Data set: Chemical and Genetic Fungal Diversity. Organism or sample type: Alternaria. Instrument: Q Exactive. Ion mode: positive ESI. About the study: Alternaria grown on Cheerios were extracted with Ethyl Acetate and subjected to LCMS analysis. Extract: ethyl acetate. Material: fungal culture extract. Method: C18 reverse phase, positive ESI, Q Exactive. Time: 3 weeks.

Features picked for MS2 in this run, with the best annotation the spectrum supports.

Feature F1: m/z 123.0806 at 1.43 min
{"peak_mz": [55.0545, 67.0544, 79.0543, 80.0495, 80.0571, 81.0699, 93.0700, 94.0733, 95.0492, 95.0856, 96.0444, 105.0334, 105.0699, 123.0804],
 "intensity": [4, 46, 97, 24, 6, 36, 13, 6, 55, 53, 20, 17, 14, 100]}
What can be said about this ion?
The ion is C8H11O+. Estimated probability 1.00.
Peak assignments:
- m/z 55.0545 C4H7+
- m/z 67.0544 C5H7+
- m/z 79.0543 C6H7+
- m/z 81.0699 C6H9+
- m/z 93.0700 C7H9+
- m/z 95.0492 C6H7O+
- m/z 95.0856 C7H11+
- m/z 105.0699 C8H9+
- m/z 123.0804 C8H11O+ precursor

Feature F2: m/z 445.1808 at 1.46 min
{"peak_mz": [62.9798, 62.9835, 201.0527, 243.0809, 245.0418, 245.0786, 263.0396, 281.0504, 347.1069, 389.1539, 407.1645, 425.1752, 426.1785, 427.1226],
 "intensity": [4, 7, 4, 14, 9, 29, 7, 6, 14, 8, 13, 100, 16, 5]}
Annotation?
Not annotated.

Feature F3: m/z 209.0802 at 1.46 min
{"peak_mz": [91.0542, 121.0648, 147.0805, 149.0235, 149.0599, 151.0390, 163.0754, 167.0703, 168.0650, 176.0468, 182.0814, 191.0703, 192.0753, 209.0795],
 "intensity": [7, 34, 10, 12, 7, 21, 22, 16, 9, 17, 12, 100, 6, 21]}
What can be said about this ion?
The ion is C11H13O4+. Estimated probability 1.00.
Peak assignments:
- m/z 91.0542 C7H7+
- m/z 121.0648 C8H9O+
- m/z 147.0805 C10H11O+
- m/z 149.0235 C8H5O3+
- m/z 149.0599 C9H9O2+
- m/z 151.0390 C8H7O3+
- m/z 163.0754 C10H11O2+
- m/z 167.0703 C9H11O3+
- m/z 176.0468 C10H8O3+•
- m/z 191.0703 C11H11O3+
- m/z 209.0795 C11H13O4+ precursor

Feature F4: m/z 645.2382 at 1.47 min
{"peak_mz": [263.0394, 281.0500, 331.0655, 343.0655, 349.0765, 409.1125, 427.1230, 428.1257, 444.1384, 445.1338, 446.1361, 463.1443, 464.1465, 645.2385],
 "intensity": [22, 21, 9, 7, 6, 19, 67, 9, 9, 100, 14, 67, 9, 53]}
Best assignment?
Not annotated.

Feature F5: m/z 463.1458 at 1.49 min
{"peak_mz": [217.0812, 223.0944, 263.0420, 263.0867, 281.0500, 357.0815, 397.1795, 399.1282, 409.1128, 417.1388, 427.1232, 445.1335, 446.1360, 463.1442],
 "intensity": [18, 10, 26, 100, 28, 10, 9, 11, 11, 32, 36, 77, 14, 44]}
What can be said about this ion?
No annotation.

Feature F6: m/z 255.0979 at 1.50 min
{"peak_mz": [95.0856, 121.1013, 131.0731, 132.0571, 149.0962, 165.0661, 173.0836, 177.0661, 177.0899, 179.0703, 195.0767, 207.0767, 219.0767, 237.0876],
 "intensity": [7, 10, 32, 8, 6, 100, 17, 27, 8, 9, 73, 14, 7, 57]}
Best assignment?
The ion is C11H15N2O5+. Likely class: Benzene and substituted derivatives. Estimated probability 1.00.
Peak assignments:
- m/z 95.0856 C7H11+
- m/z 131.0731 C9H9N+•
- m/z 149.0962 C10H13O+
- m/z 165.0661 C8H9N2O2+
- m/z 177.0661 C9H9N2O2+
- m/z 195.0767 C9H11N2O3+
- m/z 207.0767 C10H11N2O3+
- m/z 219.0767 C11H11N2O3+
- m/z 237.0876 C11H13N2O4+

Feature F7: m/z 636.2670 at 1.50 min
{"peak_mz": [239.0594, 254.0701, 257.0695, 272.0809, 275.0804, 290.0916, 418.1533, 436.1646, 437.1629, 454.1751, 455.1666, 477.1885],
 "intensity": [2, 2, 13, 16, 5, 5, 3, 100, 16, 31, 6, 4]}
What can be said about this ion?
Unassigned.

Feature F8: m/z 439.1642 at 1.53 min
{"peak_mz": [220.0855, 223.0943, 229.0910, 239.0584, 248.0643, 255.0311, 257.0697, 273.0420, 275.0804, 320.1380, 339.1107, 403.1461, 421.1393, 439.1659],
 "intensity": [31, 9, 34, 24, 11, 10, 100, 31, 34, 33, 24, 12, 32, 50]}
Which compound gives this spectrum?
No confident match or formula.

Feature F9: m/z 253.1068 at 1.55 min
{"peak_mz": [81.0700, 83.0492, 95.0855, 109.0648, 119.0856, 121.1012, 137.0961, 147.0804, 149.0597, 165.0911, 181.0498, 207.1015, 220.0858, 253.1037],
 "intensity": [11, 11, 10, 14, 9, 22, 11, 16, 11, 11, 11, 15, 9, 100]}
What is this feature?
No confident match or formula.

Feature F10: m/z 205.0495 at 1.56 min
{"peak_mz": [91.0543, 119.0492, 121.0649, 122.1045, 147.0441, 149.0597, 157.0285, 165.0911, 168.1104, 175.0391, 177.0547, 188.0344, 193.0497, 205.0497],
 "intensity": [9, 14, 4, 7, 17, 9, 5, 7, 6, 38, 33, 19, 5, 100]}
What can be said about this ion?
The ion is C11H9O4+. Estimated probability 1.00.
Peak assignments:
- m/z 91.0543 C7H7+
- m/z 119.0492 C8H7O+
- m/z 121.0649 C8H9O+
- m/z 147.0441 C9H7O2+
- m/z 149.0597 C9H9O2+
- m/z 175.0391 C10H7O3+
- m/z 177.0547 C10H9O3+
- m/z 205.0497 C11H9O4+ precursor

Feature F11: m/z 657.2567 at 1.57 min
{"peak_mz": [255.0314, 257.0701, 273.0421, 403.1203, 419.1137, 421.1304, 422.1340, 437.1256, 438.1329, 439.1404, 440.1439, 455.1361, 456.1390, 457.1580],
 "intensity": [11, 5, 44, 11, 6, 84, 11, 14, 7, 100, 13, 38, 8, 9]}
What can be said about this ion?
Unassigned.

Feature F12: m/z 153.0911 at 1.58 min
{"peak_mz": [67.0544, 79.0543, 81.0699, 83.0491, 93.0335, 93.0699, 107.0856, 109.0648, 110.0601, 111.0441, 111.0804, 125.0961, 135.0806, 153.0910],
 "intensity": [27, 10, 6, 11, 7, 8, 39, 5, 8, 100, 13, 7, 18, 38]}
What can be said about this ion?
The ion is C9H13O2+. Estimated probability 1.00.
Peak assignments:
- m/z 67.0544 C5H7+
- m/z 79.0543 C6H7+
- m/z 81.0699 C6H9+
- m/z 83.0491 C5H7O+
- m/z 93.0335 C6H5O+
- m/z 93.0699 C7H9+
- m/z 107.0856 C8H11+
- m/z 109.0648 C7H9O+
- m/z 111.0441 C6H7O2+
- m/z 111.0804 C7H11O+
- m/z 125.0961 C8H13O+
- m/z 135.0806 C9H11O+
- m/z 153.0910 C9H13O2+ precursor

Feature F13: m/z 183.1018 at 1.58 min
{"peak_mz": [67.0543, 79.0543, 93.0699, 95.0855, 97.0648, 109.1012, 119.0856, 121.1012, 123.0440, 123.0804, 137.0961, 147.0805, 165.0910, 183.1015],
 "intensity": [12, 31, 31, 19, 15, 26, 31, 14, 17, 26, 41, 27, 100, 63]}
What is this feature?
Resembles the [M+H]+ spectrum of Dihydroactinidiolide (CC1(C)CCCC2(C)OC(=O)C=C12, m/z 181.1223); the precursor differs by +O -CH2. Formula C10H14O3, [M+H]+. Treat the relationship as a lead only.
Peak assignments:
- m/z 67.0543 C5H7+
- m/z 79.0543 C6H7+
- m/z 93.0699 C7H9+
- m/z 95.0855 C7H11+
- m/z 97.0648 C6H9O+
- m/z 109.1012 C8H13+
- m/z 119.0856 C9H11+
- m/z 123.0440 C7H7O2+
- m/z 123.0804 C8H11O+
- m/z 137.0961 C9H13O+
- m/z 147.0805 C10H11O+
- m/z 165.0910 C10H13O2+
- m/z 183.1015 C10H15O3+ precursor

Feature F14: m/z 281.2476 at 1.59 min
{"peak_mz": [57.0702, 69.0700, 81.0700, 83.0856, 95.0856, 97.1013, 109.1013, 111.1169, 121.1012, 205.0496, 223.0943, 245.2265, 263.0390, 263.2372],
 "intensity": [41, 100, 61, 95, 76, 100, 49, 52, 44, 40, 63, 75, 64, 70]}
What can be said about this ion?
The ion is C18H33O2+. Estimated probability 1.00.
Peak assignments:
- m/z 57.0702 C4H9+
- m/z 69.0700 C5H9+
- m/z 81.0700 C6H9+
- m/z 83.0856 C6H11+
- m/z 95.0856 C7H11+
- m/z 97.1013 C7H13+
- m/z 109.1013 C8H13+
- m/z 111.1169 C8H15+
- m/z 245.2265 C18H29+
- m/z 263.2372 C18H31O+

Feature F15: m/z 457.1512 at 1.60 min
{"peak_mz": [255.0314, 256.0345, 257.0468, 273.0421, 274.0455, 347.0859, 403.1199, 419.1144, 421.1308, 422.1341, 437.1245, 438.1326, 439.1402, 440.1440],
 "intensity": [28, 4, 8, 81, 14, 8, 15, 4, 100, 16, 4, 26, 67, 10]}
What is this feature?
No confident match or formula.

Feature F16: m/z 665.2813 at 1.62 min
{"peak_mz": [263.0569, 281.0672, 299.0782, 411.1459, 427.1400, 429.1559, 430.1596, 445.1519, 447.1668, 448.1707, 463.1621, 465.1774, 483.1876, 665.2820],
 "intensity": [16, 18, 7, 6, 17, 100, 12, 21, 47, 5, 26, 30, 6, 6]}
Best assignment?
Not annotated.

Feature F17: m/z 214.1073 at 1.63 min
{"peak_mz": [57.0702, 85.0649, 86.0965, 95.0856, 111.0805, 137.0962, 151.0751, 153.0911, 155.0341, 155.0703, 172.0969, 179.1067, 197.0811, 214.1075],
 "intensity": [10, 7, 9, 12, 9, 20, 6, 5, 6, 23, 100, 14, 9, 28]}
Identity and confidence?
The ion is C10H16NO4+. Estimated probability 1.00.
Peak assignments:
- m/z 57.0702 C4H9+
- m/z 85.0649 C5H9O+
- m/z 86.0965 C5H12N+
- m/z 95.0856 C7H11+
- m/z 111.0805 C7H11O+
- m/z 137.0962 C9H13O+
- m/z 151.0751 C9H11O2+
- m/z 153.0911 C9H13O2+
- m/z 155.0341 C7H7O4+
- m/z 155.0703 C8H11O3+
- m/z 172.0969 C8H14NO3+
- m/z 197.0811 C10H13O4+
- m/z 214.1075 C10H16NO4+ precursor

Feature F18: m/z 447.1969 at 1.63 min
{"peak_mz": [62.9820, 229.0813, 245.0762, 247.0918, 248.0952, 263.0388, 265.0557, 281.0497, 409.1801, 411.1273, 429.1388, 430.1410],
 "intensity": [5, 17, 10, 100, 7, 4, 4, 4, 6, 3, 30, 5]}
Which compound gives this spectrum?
Unassigned.

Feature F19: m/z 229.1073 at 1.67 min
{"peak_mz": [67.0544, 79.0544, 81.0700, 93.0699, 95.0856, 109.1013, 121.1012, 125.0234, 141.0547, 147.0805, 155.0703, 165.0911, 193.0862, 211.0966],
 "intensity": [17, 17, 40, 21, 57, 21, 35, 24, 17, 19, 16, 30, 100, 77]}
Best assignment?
Likely formula C11H16O5 ([M+H]+, ion C11H17O5+). Estimated probability 0.94.
Peak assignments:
- m/z 67.0544 C5H7+
- m/z 79.0544 C6H7+
- m/z 81.0700 C6H9+
- m/z 93.0699 C7H9+
- m/z 95.0856 C7H11+
- m/z 109.1013 C8H13+
- m/z 125.0234 C6H5O3+
- m/z 141.0547 C7H9O3+
- m/z 147.0805 C10H11O+
- m/z 155.0703 C8H11O3+
- m/z 165.0911 C10H13O2+
- m/z 193.0862 C11H13O3+
- m/z 211.0966 C11H15O4+

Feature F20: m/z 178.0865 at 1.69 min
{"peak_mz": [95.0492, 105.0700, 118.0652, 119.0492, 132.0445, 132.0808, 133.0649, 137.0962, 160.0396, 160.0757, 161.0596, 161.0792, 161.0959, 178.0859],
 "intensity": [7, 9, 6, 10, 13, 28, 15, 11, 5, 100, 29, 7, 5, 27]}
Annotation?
The ion is C10H12NO2+. Estimated probability 1.00.
Possible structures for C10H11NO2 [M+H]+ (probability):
- 5-Hydroxytryptophol, OCCc1c[nH]c2ccc(O)cc12: 11%
- 2-(1H-indol-3-yl)ethane-1,1-diol, OC(O)Cc1c[nH]c2ccccc12: 4%
- not listed: 85%
Peak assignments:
- m/z 95.0492 C6H7O+
- m/z 105.0700 C8H9+
- m/z 118.0652 C8H8N+
- m/z 119.0492 C8H7O+
- m/z 132.0445 C8H6NO+
- m/z 132.0808 C9H10N+
- m/z 133.0649 C9H9O+
- m/z 160.0757 C10H10NO+
- m/z 161.0596 C10H9O2+
- m/z 178.0859 C10H12NO2+ precursor

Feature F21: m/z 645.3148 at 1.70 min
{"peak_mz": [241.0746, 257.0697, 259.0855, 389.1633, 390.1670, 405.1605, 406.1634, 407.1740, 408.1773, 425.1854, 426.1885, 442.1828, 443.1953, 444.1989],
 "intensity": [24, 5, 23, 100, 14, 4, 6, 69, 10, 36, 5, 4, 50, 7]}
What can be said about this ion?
Unknown.

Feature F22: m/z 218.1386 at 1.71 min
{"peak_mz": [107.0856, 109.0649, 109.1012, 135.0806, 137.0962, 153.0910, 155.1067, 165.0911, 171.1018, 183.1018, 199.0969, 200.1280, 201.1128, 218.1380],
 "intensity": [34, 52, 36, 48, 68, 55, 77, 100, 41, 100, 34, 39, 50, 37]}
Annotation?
The ion is C10H20NO4+. Estimated probability 1.00.
Peak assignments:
- m/z 107.0856 C8H11+
- m/z 109.0649 C7H9O+
- m/z 109.1012 C8H13+
- m/z 135.0806 C9H11O+
- m/z 137.0962 C9H13O+
- m/z 153.0910 C9H13O2+
- m/z 155.1067 C9H15O2+
- m/z 165.0911 C10H13O2+
- m/z 171.1018 C9H15O3+
- m/z 183.1018 C10H15O3+
- m/z 200.1280 C10H18NO3+
- m/z 201.1128 C10H17O4+
- m/z 218.1380 C10H20NO4+ precursor

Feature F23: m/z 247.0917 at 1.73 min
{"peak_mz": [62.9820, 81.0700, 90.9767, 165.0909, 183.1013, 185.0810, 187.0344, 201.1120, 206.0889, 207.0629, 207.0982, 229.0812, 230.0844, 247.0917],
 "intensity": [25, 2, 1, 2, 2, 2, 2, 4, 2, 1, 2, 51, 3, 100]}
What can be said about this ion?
Not annotated.

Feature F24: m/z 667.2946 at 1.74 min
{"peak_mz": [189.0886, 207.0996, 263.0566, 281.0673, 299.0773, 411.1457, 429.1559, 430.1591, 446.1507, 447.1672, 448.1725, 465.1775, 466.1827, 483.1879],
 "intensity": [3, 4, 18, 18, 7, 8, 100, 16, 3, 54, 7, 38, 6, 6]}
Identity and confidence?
No confident match or formula.

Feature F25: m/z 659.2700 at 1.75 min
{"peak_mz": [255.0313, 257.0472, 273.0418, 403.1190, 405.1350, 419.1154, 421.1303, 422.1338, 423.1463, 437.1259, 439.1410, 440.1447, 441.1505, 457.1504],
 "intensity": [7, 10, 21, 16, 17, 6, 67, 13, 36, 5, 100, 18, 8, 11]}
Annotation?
Not annotated.

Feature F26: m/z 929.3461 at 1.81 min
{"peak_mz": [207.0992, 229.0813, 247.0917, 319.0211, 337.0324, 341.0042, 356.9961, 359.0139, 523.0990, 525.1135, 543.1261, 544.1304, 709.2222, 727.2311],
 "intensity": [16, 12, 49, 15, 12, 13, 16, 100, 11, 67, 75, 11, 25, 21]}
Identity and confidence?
Unknown.

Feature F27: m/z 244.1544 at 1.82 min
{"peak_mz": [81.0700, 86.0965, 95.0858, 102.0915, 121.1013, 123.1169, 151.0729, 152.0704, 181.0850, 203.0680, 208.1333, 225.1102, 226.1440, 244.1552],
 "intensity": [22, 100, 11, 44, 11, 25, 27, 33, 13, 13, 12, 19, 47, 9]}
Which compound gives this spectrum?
The ion is C12H22NO4+. Estimated probability 0.97.
Peak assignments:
- m/z 81.0700 C6H9+
- m/z 95.0858 C7H11+
- m/z 123.1169 C9H15+
- m/z 181.0850 C10H13O3+
- m/z 208.1333 C12H18NO2+
- m/z 226.1440 C12H20NO3+
- m/z 244.1552 C12H22NO4+ precursor

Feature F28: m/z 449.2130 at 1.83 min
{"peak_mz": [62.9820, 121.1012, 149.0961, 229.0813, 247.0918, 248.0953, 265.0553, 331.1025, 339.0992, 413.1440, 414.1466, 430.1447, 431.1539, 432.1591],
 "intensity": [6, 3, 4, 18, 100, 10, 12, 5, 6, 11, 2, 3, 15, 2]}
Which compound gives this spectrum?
No confident match or formula.

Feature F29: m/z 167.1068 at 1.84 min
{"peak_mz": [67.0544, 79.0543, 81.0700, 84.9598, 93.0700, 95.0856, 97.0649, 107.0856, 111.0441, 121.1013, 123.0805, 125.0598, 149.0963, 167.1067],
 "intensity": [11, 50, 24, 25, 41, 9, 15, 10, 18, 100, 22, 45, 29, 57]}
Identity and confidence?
The ion is C10H15O2+. Estimated probability 1.00.
Peak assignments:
- m/z 67.0544 C5H7+
- m/z 79.0543 C6H7+
- m/z 81.0700 C6H9+
- m/z 93.0700 C7H9+
- m/z 95.0856 C7H11+
- m/z 97.0649 C6H9O+
- m/z 107.0856 C8H11+
- m/z 111.0441 C6H7O2+
- m/z 123.0805 C8H11O+
- m/z 125.0598 C7H9O2+
- m/z 149.0963 C10H13O+
- m/z 167.1067 C10H15O2+ precursor

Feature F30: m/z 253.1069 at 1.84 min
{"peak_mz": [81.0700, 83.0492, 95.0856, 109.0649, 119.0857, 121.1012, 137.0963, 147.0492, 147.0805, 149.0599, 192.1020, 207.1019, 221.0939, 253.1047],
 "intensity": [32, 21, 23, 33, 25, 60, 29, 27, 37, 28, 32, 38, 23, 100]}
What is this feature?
No confident match or formula.

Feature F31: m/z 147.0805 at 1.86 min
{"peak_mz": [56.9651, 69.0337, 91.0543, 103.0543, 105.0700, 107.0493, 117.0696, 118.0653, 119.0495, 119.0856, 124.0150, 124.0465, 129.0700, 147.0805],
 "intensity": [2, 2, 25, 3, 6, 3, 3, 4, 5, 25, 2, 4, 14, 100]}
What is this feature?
The ion is C10H11O+. Estimated probability 1.00. Co-elutes with F30, which gives this ion as a fragment: possibly formed in the source.
Peak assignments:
- m/z 69.0337 C4H5O+
- m/z 91.0543 C7H7+
- m/z 103.0543 C8H7+
- m/z 105.0700 C8H9+
- m/z 107.0493 C7H7O+
- m/z 117.0696 C9H9+
- m/z 119.0495 C8H7O+
- m/z 119.0856 C9H11+
- m/z 129.0700 C10H9+
- m/z 147.0805 C10H11O+ precursor

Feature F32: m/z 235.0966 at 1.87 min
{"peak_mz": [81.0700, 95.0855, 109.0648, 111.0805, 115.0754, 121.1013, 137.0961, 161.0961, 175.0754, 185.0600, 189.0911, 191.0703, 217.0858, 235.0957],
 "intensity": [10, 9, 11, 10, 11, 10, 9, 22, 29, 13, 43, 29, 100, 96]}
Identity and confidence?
The ion is C13H15O4+. Estimated probability 1.00.
Peak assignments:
- m/z 81.0700 C6H9+
- m/z 95.0855 C7H11+
- m/z 109.0648 C7H9O+
- m/z 111.0805 C7H11O+
- m/z 115.0754 C6H11O2+
- m/z 137.0961 C9H13O+
- m/z 161.0961 C11H13O+
- m/z 175.0754 C11H11O2+
- m/z 185.0600 C12H9O2+
- m/z 189.0911 C12H13O2+
- m/z 191.0703 C11H11O3+
- m/z 217.0858 C13H13O3+
- m/z 235.0957 C13H15O4+ precursor

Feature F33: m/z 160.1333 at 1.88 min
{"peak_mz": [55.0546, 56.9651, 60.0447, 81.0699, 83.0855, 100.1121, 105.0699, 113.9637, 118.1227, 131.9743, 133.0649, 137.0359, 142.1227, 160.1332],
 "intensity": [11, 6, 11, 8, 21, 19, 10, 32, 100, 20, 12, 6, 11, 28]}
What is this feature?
The ion is C8H18NO2+. Estimated probability 1.00.
Peak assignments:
- m/z 55.0546 C4H7+
- m/z 60.0447 C2H6NO+
- m/z 81.0699 C6H9+
- m/z 83.0855 C6H11+
- m/z 100.1121 C6H14N+
- m/z 118.1227 C6H16NO+
- m/z 142.1227 C8H16NO+
- m/z 160.1332 C8H18NO2+ precursor
